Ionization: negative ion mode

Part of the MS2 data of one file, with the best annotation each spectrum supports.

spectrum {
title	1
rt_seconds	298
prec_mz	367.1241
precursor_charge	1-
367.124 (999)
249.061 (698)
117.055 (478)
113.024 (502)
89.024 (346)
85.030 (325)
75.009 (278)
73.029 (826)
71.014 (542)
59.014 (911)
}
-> The ion is C14H23O11-. (p = 0.99)

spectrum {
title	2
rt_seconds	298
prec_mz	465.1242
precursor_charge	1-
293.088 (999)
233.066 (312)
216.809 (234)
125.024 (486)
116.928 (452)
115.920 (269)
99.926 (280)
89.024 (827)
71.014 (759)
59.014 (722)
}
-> C17H24O12, [M+HCOO]-: Cc1occc(=O)c1OC1OC(COC2OCC(O)(CO)C2O)C(O)C(O)C1O or an isomer (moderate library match). Class: Organic oxygen compounds > Organooxygen compounds.

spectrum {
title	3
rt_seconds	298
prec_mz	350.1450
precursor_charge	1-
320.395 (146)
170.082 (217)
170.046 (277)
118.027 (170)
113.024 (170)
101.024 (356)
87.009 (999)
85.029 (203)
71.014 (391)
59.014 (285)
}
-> Tentative composition C14H24NO9-. (p = 0.86)

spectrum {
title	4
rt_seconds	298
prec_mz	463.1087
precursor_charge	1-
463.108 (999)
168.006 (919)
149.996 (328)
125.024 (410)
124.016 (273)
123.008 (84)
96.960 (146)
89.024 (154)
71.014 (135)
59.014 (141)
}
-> Likely formula C18H24O14 ([M-H]-, ion C18H23O14-). Likely class: Benzene and substituted derivatives. (p = 0.96)

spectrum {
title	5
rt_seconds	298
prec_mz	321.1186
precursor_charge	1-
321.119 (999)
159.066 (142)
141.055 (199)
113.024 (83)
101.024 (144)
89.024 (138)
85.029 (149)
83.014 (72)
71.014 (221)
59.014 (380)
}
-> The ion is C13H21O9-. (p = 1.00)
